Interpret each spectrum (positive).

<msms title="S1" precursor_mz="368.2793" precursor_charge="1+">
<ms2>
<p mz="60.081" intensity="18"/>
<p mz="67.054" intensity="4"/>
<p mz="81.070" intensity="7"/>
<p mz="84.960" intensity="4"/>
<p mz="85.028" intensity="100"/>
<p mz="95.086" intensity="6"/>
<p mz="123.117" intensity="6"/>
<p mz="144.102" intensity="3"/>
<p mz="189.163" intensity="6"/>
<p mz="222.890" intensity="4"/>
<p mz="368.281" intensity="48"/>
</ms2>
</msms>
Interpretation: The ion is C21H38NO4+. Class: Fatty Acyls. Estimated probability 1.00. RT = 5.4 min.
Peak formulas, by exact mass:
- 60.081 = C3H10N+
- 67.054 = C5H7+
- 81.070 = C6H9+
- 85.028 = C4H5O2+
- 95.086 = C7H11+
- 123.117 = C9H15+
- 189.163 = C14H21+
- 368.281 = precursor

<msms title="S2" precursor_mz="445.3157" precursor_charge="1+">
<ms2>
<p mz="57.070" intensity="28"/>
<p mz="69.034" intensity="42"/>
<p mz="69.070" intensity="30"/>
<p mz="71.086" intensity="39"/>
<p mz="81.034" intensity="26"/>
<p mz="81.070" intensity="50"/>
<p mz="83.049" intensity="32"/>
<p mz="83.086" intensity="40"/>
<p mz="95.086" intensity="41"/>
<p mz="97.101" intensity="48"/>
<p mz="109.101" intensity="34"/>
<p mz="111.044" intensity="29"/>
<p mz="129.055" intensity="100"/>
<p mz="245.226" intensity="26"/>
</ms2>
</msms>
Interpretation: The ion is C24H45O7+. Estimated probability 0.91. RT = 5.4 min.
Peak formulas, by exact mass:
- 57.070 = C4H9+
- 69.034 = C4H5O+
- 69.070 = C5H9+
- 71.086 = C5H11+
- 81.034 = C5H5O+
- 81.070 = C6H9+
- 83.049 = C5H7O+
- 83.086 = C6H11+
- 95.086 = C7H11+
- 97.101 = C7H13+
- 109.101 = C8H13+
- 111.044 = C6H7O2+
- 129.055 = C6H9O3+

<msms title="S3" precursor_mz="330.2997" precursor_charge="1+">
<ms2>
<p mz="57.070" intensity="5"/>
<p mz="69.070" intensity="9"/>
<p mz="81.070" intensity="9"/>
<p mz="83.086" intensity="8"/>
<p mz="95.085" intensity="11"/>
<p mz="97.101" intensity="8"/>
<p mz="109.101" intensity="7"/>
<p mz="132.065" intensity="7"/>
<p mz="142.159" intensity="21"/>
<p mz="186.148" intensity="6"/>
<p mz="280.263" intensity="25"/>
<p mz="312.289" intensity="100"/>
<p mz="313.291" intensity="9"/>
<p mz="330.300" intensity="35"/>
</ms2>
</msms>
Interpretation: Likely formula C19H39NO3 ([M+H]+, ion C19H40NO3+). Estimated probability 0.89. RT = 5.2 min.
Peak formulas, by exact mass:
- 57.070 = C4H9+
- 69.070 = C5H9+
- 81.070 = C6H9+
- 83.086 = C6H11+
- 95.085 = C7H11+
- 97.101 = C7H13+
- 109.101 = C8H13+
- 132.065 = C5H10NO3+
- 142.159 = C9H20N+
- 186.148 = C10H20NO2+
- 280.263 = C18H34NO+
- 312.289 = C19H38NO2+
- 330.300 = precursor
Structure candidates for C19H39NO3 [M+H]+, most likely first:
- 0.06 CCCCCCCCC(N)C(O)CCCCCCCC(=O)OC (in silico)
- 0.06 methyl 9-amino-10-hydroxyoctadecanoate, CCCCCCCCC(O)C(N)CCCCCCCC(=O)OC
- 0.88 something else

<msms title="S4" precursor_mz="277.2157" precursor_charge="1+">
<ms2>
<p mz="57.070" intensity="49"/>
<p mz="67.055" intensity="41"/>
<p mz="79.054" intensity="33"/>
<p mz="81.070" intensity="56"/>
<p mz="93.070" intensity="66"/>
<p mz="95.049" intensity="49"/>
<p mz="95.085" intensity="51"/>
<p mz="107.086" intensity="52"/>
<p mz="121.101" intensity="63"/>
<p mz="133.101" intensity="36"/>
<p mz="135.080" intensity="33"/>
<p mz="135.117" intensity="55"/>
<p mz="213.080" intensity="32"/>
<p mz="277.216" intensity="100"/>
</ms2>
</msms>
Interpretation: The ion is C18H29O2+. Class: Fatty Acyls. Estimated probability 1.00. RT = 5.4 min.
Peak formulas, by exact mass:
- 57.070 = C4H9+
- 67.055 = C5H7+
- 79.054 = C6H7+
- 81.070 = C6H9+
- 93.070 = C7H9+
- 95.049 = C6H7O+
- 95.085 = C7H11+
- 107.086 = C8H11+
- 121.101 = C9H13+
- 133.101 = C10H13+
- 135.080 = C9H11O+
- 135.117 = C10H15+
- 277.216 = precursor

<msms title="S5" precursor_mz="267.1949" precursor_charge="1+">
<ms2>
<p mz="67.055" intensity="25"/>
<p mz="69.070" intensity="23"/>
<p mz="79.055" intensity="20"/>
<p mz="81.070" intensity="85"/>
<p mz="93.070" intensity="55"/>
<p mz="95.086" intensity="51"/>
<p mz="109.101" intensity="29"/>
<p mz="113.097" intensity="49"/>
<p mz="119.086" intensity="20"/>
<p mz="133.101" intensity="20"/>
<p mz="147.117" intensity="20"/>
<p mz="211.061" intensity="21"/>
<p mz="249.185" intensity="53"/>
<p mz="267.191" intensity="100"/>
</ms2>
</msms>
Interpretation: The ion is C16H27O3+. Estimated probability 0.99. RT = 4.9 min.
Peak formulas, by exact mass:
- 67.055 = C5H7+
- 69.070 = C5H9+
- 79.055 = C6H7+
- 81.070 = C6H9+
- 93.070 = C7H9+
- 95.086 = C7H11+
- 109.101 = C8H13+
- 113.097 = C7H13O+
- 119.086 = C9H11+
- 133.101 = C10H13+
- 147.117 = C11H15+
- 249.185 = C16H25O2+

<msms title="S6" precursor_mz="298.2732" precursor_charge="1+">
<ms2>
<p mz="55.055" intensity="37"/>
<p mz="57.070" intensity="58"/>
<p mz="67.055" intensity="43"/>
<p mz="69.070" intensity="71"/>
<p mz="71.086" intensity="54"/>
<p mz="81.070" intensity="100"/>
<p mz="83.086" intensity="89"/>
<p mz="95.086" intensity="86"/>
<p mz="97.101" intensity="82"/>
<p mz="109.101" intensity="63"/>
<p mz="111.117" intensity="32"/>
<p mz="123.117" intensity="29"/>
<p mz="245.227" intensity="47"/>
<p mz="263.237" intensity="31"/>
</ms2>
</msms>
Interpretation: The ion is C18H36NO2+. Estimated probability 1.00. RT = 5.3 min.
Peak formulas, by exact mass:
- 55.055 = C4H7+
- 57.070 = C4H9+
- 67.055 = C5H7+
- 69.070 = C5H9+
- 71.086 = C5H11+
- 81.070 = C6H9+
- 83.086 = C6H11+
- 95.086 = C7H11+
- 97.101 = C7H13+
- 109.101 = C8H13+
- 111.117 = C8H15+
- 123.117 = C9H15+
- 245.227 = C18H29+
- 263.237 = C18H31O+

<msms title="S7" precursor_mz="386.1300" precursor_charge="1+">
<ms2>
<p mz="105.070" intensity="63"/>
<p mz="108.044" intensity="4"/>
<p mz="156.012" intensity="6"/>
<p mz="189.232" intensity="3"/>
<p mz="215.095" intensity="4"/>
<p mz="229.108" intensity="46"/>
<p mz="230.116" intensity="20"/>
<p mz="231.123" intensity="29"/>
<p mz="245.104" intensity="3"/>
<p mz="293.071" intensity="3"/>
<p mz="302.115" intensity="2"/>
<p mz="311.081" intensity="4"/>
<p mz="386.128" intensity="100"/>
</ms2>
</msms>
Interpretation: Likely formula C18H19N5O3S ([M+H]+, ion C18H20N5O3S+). Estimated probability 0.95. RT = 5.2 min.
Peak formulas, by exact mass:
- 105.070 = C8H9+
- 108.044 = C6H6NO+
- 156.012 = C6H6NO2S+
- 215.095 = C8H15N4OS+
- 229.108 = C12H13N4O+
- 230.116 = C12H14N4O+•
- 231.123 = C12H15N4O+
- 245.104 = C12H13N4O2+
- 293.071 = C12H13N4O3S+
- 386.128 = precursor

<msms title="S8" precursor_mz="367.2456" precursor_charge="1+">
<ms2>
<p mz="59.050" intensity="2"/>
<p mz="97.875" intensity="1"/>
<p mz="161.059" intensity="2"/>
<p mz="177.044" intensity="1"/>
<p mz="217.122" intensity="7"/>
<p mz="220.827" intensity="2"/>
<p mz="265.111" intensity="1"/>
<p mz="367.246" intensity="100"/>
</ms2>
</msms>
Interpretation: Unknown. RT = 5.1 min

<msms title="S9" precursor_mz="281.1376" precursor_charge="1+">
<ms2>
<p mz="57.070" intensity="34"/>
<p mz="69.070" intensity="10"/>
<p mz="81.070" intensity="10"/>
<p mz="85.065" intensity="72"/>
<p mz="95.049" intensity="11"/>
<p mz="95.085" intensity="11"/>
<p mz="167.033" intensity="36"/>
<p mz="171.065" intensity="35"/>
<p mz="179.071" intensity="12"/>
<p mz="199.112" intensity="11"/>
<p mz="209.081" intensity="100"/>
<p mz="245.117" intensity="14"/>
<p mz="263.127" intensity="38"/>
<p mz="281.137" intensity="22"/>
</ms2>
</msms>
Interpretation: The ion is C15H21O5+. Estimated probability 1.00. RT = 5.0 min.
Peak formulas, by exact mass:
- 57.070 = C4H9+
- 69.070 = C5H9+
- 81.070 = C6H9+
- 85.065 = C5H9O+
- 95.049 = C6H7O+
- 95.085 = C7H11+
- 167.033 = C8H7O4+
- 171.065 = C8H11O4+
- 179.071 = C10H11O3+
- 199.112 = C14H15O+
- 209.081 = C11H13O4+
- 245.117 = C15H17O3+
- 263.127 = C15H19O4+
- 281.137 = precursor

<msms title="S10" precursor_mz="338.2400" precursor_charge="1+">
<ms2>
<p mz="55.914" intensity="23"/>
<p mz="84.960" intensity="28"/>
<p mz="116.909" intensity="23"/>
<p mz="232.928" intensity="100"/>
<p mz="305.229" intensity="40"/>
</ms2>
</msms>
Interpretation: Unknown. RT = 5.0 min

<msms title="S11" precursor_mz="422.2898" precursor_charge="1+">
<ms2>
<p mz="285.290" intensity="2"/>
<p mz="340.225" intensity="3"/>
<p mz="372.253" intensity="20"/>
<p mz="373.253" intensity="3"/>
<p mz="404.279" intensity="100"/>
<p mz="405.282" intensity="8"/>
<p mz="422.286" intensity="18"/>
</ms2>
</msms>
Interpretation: Likely formula C24H39NO5 ([M+H]+, ion C24H40NO5+). Class: Prenol lipids. Estimated probability 0.99. RT = 5.1 min.
Peak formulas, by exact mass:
- 372.253 = C23H34NO3+
- 404.279 = C24H38NO4+
- 422.286 = precursor

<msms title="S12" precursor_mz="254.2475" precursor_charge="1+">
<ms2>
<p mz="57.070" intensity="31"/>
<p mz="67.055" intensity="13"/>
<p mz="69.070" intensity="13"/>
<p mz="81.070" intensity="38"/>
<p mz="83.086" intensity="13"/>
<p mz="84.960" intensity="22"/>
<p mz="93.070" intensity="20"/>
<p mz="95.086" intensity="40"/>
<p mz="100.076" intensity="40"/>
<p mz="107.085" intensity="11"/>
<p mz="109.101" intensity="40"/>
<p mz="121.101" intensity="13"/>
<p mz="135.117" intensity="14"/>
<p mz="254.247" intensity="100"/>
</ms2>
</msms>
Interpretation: The ion is C16H32NO+. Estimated probability 0.98. RT = 5.2 min.
Peak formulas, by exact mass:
- 57.070 = C4H9+
- 67.055 = C5H7+
- 69.070 = C5H9+
- 81.070 = C6H9+
- 83.086 = C6H11+
- 93.070 = C7H9+
- 95.086 = C7H11+
- 100.076 = C5H10NO+
- 107.085 = C8H11+
- 109.101 = C8H13+
- 121.101 = C9H13+
- 135.117 = C10H15+
- 254.247 = precursor

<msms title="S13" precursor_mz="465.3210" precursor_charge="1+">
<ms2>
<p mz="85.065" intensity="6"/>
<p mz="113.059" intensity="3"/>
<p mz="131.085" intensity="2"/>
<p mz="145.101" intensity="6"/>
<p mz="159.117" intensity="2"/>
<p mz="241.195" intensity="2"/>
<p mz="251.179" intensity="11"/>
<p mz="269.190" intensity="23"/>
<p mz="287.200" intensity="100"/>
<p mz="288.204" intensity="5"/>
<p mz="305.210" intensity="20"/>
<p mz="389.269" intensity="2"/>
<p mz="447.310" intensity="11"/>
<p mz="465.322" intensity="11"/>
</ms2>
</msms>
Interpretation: Likely formula C27H44O6 ([M+H]+, ion C27H45O6+). Class: Steroids and steroid derivatives. Estimated probability 0.97. RT = 5.1 min.
Peak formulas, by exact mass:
- 85.065 = C5H9O+
- 145.101 = C11H13+
- 251.179 = C19H23+
- 287.200 = C19H27O2+
- 305.210 = C19H29O3+
- 447.310 = C27H43O5+
- 465.322 = precursor
Structure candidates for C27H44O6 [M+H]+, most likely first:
- 0.16 atroviolacegenin, CC1C2C(CC3C4CC(O)C5CC(O)C(O)CC5(C)C4CCC32C)OC12CCC(CO)CO2
- 0.84 something else

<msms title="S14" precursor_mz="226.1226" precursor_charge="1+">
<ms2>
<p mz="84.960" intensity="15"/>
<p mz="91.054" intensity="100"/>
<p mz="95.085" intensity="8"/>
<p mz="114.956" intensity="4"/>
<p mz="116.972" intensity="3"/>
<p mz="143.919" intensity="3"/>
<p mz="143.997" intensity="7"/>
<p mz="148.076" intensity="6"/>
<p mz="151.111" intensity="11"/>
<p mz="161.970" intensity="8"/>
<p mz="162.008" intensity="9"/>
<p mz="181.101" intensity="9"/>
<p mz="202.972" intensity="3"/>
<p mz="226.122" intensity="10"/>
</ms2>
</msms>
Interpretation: The ion is C15H16NO+. Estimated probability 1.00. RT = 5.1 min.
Peak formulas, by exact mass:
- 91.054 = C7H7+
- 95.085 = C7H11+
- 148.076 = C9H10NO+
- 181.101 = C14H13+
- 226.122 = precursor

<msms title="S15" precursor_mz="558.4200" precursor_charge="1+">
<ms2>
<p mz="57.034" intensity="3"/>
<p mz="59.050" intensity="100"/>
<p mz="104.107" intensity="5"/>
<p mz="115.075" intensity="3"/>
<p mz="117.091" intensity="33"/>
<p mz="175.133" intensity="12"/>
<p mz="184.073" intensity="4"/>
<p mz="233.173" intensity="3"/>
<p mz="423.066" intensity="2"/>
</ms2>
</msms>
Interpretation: C27H56O10, seen as [M+NH4]+; assigned to PPG (9), CC(O)COC(C)COC(C)COC(C)COC(C)COC(C)COC(C)COC(C)COC(C)CO. Class: Organooxygen compounds. Estimated probability 0.97. RT = 5.0 min.
Peak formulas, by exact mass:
- 59.050 = C3H7O+
- 117.091 = C6H13O2+
- 175.133 = C9H19O3+
Structure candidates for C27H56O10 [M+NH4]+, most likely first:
- 0.97 PPG (9), CC(O)COC(C)COC(C)COC(C)COC(C)COC(C)COC(C)COC(C)COC(C)CO
- 0.03 something else

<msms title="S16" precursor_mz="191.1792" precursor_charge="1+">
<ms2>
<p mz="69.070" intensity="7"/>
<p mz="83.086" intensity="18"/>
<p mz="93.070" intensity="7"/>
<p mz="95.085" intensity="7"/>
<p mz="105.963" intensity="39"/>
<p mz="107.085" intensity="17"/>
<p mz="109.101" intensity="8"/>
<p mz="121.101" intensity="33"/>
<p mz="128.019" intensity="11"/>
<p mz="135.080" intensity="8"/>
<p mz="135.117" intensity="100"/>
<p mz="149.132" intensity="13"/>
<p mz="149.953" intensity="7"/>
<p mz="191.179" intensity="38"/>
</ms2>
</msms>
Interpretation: The ion is C14H23+. Estimated probability 1.00. RT = 5.3 min.
Peak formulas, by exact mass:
- 69.070 = C5H9+
- 83.086 = C6H11+
- 93.070 = C7H9+
- 95.085 = C7H11+
- 107.085 = C8H11+
- 109.101 = C8H13+
- 121.101 = C9H13+
- 135.117 = C10H15+
- 149.132 = C11H17+
- 191.179 = precursor

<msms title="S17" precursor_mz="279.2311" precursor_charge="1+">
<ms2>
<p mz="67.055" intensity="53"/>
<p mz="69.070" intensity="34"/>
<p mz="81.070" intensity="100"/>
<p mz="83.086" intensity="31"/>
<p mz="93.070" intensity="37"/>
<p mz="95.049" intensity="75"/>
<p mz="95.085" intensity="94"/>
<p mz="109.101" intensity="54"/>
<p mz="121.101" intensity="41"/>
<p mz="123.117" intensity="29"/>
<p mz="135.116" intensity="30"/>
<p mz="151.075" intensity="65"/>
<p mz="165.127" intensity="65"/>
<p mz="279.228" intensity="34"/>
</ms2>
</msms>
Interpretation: The ion is C18H31O2+. Estimated probability 1.00. RT = 5.4 min.
Peak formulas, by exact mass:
- 67.055 = C5H7+
- 69.070 = C5H9+
- 81.070 = C6H9+
- 83.086 = C6H11+
- 93.070 = C7H9+
- 95.049 = C6H7O+
- 95.085 = C7H11+
- 109.101 = C8H13+
- 121.101 = C9H13+
- 123.117 = C9H15+
- 135.116 = C10H15+
- 151.075 = C9H11O2+
- 165.127 = C11H17O+

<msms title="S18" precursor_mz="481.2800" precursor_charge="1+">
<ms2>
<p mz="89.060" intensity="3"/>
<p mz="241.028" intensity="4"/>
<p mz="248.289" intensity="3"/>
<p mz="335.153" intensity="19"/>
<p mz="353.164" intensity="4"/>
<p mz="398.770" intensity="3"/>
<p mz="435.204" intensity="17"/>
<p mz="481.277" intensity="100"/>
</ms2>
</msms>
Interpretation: No annotation. RT = 5.3 min

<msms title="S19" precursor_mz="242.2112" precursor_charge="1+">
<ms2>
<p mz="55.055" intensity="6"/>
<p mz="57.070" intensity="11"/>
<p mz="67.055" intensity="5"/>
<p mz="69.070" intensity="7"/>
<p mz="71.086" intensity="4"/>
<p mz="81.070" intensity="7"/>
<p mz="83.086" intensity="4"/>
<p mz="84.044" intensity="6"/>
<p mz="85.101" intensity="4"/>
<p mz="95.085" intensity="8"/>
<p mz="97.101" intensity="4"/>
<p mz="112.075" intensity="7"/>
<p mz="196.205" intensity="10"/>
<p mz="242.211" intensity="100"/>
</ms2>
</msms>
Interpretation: The ion is C14H28NO2+. Estimated probability 0.99. RT = 5.3 min.
Peak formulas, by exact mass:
- 55.055 = C4H7+
- 57.070 = C4H9+
- 67.055 = C5H7+
- 69.070 = C5H9+
- 71.086 = C5H11+
- 81.070 = C6H9+
- 83.086 = C6H11+
- 84.044 = C4H6NO+
- 85.101 = C6H13+
- 95.085 = C7H11+
- 97.101 = C7H13+
- 112.075 = C6H10NO+
- 196.205 = C13H26N+
- 242.211 = precursor

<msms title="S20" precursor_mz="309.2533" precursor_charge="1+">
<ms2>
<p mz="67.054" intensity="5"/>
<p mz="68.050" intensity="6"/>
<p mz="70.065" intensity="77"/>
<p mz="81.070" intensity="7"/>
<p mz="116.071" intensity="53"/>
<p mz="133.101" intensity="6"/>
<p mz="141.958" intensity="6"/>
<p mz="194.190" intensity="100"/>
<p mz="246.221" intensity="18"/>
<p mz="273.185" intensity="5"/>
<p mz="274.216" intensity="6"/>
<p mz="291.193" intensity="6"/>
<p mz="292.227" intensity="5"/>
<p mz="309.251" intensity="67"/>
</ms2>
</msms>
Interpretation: Unknown. RT = 5.3 min

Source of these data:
Source: Mus musculus
MS platform: Q Exactive
Sample metadata: extract: methanol-water (4:1); method: C18 reverse phase, positive mode, Q Exactive; material: serum; strain: C57BL/6N; treatment: sleep deprivation
Data set: ONR Primary - plasma
